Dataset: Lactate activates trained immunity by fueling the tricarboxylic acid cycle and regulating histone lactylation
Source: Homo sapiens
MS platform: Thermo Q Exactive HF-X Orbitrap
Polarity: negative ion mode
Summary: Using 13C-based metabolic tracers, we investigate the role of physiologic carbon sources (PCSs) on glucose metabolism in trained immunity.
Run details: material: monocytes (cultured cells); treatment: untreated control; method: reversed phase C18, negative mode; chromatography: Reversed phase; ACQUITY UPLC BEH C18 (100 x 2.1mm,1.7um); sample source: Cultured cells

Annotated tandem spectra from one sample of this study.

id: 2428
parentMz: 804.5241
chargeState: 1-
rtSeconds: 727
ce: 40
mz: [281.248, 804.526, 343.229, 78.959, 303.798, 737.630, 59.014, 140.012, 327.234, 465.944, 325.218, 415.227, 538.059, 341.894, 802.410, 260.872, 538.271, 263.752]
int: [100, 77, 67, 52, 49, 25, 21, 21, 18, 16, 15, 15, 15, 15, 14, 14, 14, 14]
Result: No confident match or formula.

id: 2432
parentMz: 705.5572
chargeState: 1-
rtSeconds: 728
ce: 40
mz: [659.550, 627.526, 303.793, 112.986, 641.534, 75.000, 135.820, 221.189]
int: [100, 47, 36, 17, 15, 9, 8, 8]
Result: Not annotated.

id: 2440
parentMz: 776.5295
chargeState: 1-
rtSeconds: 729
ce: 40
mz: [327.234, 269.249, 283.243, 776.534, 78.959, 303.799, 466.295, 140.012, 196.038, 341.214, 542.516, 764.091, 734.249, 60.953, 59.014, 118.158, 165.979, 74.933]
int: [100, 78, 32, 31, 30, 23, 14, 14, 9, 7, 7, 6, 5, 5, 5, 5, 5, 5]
label: ["C22H31O2-", "C17H33O2-", "C21H31-", "precursor", "O3P-", null, "C22H45NO7P-", "C2H7NO4P-", "C5H11NO5P-", "C22H29O3-", "C33H68NO4-", null, null, null, "C2H3O2-", null, null, null]
Result: Head-group and chain ions give phosphatidylethanolamine: PE 17:0_22:6, C44H76NO8P, [M-H]-. Chain lengths come from the fragments; sn-positions and double-bond positions are open.

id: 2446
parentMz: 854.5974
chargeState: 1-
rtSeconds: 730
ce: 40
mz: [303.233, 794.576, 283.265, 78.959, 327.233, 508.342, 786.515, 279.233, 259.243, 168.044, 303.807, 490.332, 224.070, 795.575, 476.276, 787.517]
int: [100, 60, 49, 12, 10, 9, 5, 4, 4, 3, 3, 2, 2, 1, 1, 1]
label: ["C20H31O2-", null, "C18H35O2-", "O3P-", "C22H31O2-", "C25H51NO7P-", null, "C18H31O2-", null, null, null, null, null, null, null, null]
Result: Lipid: PC 18:0_20:4 (C46H84NO8P, [M+HCOO]-).

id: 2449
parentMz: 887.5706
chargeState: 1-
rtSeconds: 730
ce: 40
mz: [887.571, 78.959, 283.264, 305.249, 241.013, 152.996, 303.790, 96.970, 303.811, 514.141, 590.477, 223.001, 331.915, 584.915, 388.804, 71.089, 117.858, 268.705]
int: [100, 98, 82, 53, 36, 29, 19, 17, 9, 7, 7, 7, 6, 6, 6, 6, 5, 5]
label: ["precursor", "O3P-", "C18H35O2-", "C20H33O2-", "C6H10O8P-", "C3H6O5P-", null, "H2O4P-", null, null, null, "C6H8O7P-", null, null, null, null, null, null]
Result: [M-H]- of PI 18:0_20:3, C47H85O13P (rule-based lipid annotation).

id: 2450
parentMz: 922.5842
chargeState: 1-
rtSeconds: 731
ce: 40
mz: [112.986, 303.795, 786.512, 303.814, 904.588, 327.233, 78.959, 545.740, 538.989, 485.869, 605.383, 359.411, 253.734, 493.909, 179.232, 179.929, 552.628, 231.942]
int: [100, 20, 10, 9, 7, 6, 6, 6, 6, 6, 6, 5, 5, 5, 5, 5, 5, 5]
label: ["C2H2NaO4-", null, null, null, null, "C22H31O2-", "O3P-", null, null, null, null, null, null, null, null, null, null, null]
Result: The ion is C48H86NNaO12P-. This ion alone may not settle the call.

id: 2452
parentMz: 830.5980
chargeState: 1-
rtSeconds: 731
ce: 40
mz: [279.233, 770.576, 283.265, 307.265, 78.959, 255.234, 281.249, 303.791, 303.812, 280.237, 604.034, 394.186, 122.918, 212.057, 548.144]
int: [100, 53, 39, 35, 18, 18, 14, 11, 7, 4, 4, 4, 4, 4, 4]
label: ["C18H31O2-", "C43H81NO8P- (C2H4O2 lost)", "C18H35O2-", "C20H35O2-", "O3P-", "C16H31O2-", "C18H33O2-", null, null, null, null, null, null, null, null]
Result: PC 36:2, C44H84NO8P, [M+HCOO]-; phosphatidylcholine by its class-specific fragments.

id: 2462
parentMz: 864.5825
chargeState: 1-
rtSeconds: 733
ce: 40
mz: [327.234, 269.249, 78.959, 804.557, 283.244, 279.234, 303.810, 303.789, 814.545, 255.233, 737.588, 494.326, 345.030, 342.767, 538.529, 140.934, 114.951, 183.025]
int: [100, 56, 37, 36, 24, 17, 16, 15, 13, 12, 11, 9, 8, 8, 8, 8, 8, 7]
label: ["C22H31O2-", "C17H33O2-", "O3P-", "C46H79NO8P- (C2H4O2 lost)", "C21H31-", "C18H31O2-", null, null, "C47H77NO8P- (CH6O2 lost)", "C16H31O2-", null, null, null, null, null, null, null, null]
Result: Head-group and chain ions give phosphatidylcholine: PC 17:0_22:6, C47H82NO8P, [M+HCOO]-.

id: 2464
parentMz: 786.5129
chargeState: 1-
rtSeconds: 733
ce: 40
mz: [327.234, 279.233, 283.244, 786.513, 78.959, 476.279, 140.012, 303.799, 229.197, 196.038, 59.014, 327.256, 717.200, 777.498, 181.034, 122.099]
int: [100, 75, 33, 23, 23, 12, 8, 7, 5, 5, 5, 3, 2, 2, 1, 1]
label: ["C22H31O2-", "C18H31O2-", "C21H31-", "precursor", "O3P-", "C23H43NO7P-", "C2H7NO4P-", null, "C17H25-", "C5H11NO5P-", "C2H3O2-", null, null, null, null, null]
Result: Head-group and chain ions give phosphatidylethanolamine: PE 18:2_22:6, C45H74NO8P, [M-H]-. Chain lengths come from the fragments; sn-positions and double-bond positions are open.

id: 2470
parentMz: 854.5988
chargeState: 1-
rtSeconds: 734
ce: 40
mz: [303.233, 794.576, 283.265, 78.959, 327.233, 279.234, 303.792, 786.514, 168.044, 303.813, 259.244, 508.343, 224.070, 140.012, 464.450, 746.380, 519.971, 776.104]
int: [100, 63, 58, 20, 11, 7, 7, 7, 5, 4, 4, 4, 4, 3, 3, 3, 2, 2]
label: ["C20H31O2-", null, "C18H35O2-", "O3P-", null, "C18H31O2-", null, null, "C4H11NO4P-", null, "C19H31-", "C25H51NO7P-", null, null, null, null, null, null]
Result: [M+HCOO]- of PC 18:0_20:4, C46H84NO8P (rule-based lipid annotation).

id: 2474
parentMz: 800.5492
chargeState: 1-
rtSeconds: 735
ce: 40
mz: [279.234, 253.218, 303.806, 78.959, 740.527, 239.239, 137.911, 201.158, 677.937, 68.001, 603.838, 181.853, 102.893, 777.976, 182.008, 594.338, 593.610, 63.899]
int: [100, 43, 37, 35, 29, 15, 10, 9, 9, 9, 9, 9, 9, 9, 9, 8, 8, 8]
label: ["C18H31O2-", "C16H29O2-", null, "O3P-", "C41H75NO8P- (C2H4O2 lost)", "C16H31O-", null, null, null, null, null, null, null, null, null, null, null, null]
Result: Lipid: PC 16:1_18:2 (C42H78NO8P, [M+HCOO]-). Chain lengths come from the fragments; sn-positions and double-bond positions are open.

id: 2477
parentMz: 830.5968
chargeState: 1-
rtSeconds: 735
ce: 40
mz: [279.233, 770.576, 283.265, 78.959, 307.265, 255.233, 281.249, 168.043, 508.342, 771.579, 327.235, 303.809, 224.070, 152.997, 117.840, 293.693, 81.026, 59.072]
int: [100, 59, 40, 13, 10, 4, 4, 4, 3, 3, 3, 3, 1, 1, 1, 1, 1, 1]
label: ["C18H31O2-", null, "C18H35O2-", "O3P-", "C20H35O2-", "C16H31O2-", "C18H33O2-", null, null, null, null, null, null, null, null, null, null, null]
Result: Fragments are those of a phosphatidylcholine. Mass fits PC 18:0_18:2, C44H84NO8P, as [M+HCOO]-. Chain lengths come from the fragments; sn-positions and double-bond positions are open.

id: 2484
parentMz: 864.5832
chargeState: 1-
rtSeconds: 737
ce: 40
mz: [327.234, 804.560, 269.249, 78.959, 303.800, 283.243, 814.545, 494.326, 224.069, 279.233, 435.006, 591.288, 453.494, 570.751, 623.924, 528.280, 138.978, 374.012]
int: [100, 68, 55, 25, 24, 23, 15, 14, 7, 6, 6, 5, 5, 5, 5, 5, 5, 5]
label: ["C22H31O2-", "C46H79NO8P- (C2H4O2 lost)", "C17H33O2-", "O3P-", null, "C21H31-", null, "C24H49NO7P-", "C7H15NO5P-", "C18H31O2-", null, null, null, null, null, null, null, null]
Result: [M+HCOO]- of PC 17:0_22:6, C47H82NO8P (rule-based lipid annotation).

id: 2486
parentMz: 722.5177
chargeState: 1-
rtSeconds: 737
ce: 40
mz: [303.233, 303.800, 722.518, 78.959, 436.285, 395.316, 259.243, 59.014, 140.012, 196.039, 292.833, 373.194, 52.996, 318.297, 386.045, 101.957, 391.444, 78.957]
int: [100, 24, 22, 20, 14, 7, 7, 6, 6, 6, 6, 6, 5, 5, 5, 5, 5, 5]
label: ["C20H31O2-", null, "precursor", "O3P-", "C21H43NO6P-", "C24H43O4-", "C19H31-", "C2H3O2-", "C2H7NO4P-", "C5H11NO5P-", null, "C22H30O3P-", null, null, null, null, null, null]
Result: C41H73NO7P-; most likely C41H74NO7P as [M-H]-. No structure assigned.

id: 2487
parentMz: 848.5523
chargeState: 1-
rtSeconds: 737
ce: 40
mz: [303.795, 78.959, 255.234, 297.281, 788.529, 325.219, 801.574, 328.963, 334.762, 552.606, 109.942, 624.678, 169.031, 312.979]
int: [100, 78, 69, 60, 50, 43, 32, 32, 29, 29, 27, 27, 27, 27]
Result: Unknown.

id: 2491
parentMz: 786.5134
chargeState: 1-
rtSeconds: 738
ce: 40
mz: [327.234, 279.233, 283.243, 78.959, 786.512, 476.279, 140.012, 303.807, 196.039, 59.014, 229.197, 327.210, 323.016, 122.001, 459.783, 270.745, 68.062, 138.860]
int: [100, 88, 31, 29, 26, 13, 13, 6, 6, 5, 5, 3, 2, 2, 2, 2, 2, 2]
label: ["C22H31O2-", "C18H31O2-", "C21H31-", "O3P-", "precursor", null, "C2H7NO4P-", null, "C5H11NO5P-", "C2H3O2-", "C17H25-", null, null, null, null, null, null, null]
Result: Head-group and chain ions give phosphatidylethanolamine: PE 18:2_22:6, C45H74NO8P, [M-H]-. Double-bond positions are not determined.

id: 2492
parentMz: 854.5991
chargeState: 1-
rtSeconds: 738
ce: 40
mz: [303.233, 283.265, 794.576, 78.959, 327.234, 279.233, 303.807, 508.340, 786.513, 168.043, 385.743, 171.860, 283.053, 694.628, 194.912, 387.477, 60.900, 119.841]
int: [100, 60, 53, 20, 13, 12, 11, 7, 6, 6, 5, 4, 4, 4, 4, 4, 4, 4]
label: ["C20H31O2-", "C18H35O2-", null, "O3P-", "C22H31O2-", "C18H31O2-", null, "C25H51NO7P-", null, "C4H11NO4P-", null, null, "C16H12O3P-", null, null, null, null, null]
Result: phosphatidylcholine; PC 18:0_20:4; C46H84NO8P; [M+HCOO]-. Chain lengths come from the fragments; sn-positions and double-bond positions are open.

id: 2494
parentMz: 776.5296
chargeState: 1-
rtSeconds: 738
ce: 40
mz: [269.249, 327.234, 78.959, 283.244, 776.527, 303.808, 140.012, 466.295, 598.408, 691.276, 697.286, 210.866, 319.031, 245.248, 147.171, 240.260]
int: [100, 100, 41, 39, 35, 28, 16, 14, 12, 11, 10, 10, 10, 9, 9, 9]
label: ["C17H33O2-", "C22H31O2-", "O3P-", "C21H31-", "precursor", null, "C2H7NO4P-", null, null, null, null, null, null, null, null, null]
Result: phosphatidylethanolamine; PE 17:0_22:6; C44H76NO8P; [M-H]-.

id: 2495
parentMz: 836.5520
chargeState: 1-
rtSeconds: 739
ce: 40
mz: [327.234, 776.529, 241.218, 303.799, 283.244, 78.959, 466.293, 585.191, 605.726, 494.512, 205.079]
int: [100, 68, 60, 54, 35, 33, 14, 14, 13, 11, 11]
label: ["C22H31O2-", "C44H75NO8P- (C2H4O2 lost)", "C15H29O2-", null, "C21H31-", "O3P-", "C22H45NO7P-", null, null, null, null]
Result: Fragments are those of a phosphatidylcholine. Mass fits PC 15:0_22:6, C45H78NO8P, as [M+HCOO]-.

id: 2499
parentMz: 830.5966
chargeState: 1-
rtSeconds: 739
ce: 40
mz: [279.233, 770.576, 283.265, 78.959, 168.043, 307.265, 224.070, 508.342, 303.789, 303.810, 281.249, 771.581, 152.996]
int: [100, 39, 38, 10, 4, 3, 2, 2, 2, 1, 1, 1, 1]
label: ["C18H31O2-", null, "C18H35O2-", "O3P-", null, null, null, null, null, null, null, null, null]
Result: Fragments are those of a phosphatidylcholine. Mass fits PC 18:0_18:2, C44H84NO8P, as [M+HCOO]-. Double-bond positions are not determined.

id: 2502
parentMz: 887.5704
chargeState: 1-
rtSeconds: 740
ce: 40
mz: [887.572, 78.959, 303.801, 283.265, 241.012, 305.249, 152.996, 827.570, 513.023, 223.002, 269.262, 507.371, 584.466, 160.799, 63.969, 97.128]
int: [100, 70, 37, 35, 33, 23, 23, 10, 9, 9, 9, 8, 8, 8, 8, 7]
label: ["precursor", "O3P-", null, "C18H35O2-", "C6H10O8P-", "C20H33O2-", "C3H6O5P-", null, null, "C6H8O7P-", null, "C30H51O6-", null, null, null, null]
Result: phosphatidylinositol; PI 18:0_20:3; C47H85O13P; [M-H]-.

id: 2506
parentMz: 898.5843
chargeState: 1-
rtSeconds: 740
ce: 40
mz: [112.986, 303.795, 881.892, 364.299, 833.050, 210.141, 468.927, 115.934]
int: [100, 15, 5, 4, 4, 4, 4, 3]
label: ["C2H2NaO4-", null, null, null, null, null, null, null]
Result: The ion is C46H86NNaO12P-. This ion alone may not settle the call.

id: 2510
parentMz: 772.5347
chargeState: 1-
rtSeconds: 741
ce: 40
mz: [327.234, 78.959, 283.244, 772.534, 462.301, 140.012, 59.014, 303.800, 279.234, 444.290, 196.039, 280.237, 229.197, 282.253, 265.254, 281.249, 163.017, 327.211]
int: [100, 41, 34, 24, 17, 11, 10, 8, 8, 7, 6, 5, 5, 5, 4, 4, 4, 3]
label: ["C22H31O2-", "O3P-", "C21H31-", "precursor", null, "C2H7NO4P-", "C2H3O2-", null, "C18H31O2-", "C23H43NO5P-", "C5H11NO5P-", null, "C17H25-", null, "C18H33O-", null, null, null]
Result: C45H75NO7P-; most likely C45H76NO7P as [M-H]-. No structure assigned.

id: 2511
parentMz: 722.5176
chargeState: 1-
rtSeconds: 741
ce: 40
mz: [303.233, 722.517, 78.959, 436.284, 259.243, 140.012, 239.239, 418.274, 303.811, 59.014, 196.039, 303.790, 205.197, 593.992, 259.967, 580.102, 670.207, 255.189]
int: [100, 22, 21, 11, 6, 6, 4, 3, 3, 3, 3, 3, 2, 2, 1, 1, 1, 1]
label: ["C20H31O2-", "precursor", "O3P-", "C21H43NO6P-", "C19H31-", "C2H7NO4P-", null, null, null, null, null, null, null, null, null, null, null, null]
Result: C41H73NO7P-; most likely C41H74NO7P as [M-H]-. No structure assigned.

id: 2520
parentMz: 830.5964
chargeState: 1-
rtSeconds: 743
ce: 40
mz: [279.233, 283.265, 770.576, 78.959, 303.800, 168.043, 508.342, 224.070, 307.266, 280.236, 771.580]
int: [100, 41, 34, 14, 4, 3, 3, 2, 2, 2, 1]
label: ["C18H31O2-", "C18H35O2-", null, "O3P-", null, null, null, null, null, null, null]
Result: PC 18:0_18:2, C44H84NO8P, [M+HCOO]-; phosphatidylcholine by its class-specific fragments.

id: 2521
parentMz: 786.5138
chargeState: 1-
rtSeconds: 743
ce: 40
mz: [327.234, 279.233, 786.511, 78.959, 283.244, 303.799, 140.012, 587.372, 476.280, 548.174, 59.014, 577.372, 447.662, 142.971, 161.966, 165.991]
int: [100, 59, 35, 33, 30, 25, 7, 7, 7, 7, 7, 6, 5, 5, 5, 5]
label: ["C22H31O2-", "C18H31O2-", "precursor", "O3P-", "C21H31-", null, "C2H7NO4P-", "C31H56O8P- (C14H17N lost)", null, null, "C2H3O2-", null, null, null, null, "C3H5NO5P-"]
Result: Head-group and chain ions give phosphatidylethanolamine: PE 18:2_22:6, C45H74NO8P, [M-H]-.

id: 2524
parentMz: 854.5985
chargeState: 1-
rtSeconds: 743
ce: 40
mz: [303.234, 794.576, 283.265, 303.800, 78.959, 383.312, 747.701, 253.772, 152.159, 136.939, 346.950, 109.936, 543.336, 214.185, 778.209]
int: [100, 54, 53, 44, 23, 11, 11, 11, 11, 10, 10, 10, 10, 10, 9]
label: ["C20H31O2-", null, "C18H35O2-", null, "O3P-", null, null, null, null, null, null, null, "C28H50NO7P-•", null, null]
Result: Lipid: PC 18:0_20:4 (C46H84NO8P, [M+HCOO]-).

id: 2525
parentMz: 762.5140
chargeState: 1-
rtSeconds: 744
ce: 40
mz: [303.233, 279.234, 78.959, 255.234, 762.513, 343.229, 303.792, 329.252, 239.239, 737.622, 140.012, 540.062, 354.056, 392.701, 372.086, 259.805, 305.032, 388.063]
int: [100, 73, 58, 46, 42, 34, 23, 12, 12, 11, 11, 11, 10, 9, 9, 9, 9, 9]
label: ["C20H31O2-", "C18H31O2-", "O3P-", "C16H31O2-", "precursor", "C22H31O3-", null, null, "C16H31O-", null, "C2H7NO4P-", null, null, null, "C15H19NO8P-", null, null, null]
Result: PE 18:2_20:4, C43H74NO8P, [M-H]-; phosphatidylethanolamine by its class-specific fragments. Double-bond positions are not determined.

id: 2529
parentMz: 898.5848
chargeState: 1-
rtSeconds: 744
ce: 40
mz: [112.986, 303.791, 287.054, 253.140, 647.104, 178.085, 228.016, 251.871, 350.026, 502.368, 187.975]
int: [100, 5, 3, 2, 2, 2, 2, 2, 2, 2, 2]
label: ["C2H2NaO4-", null, null, null, null, null, null, null, null, null, null]
Result: The ion is C46H86NNaO12P-. This ion alone may not settle the call.
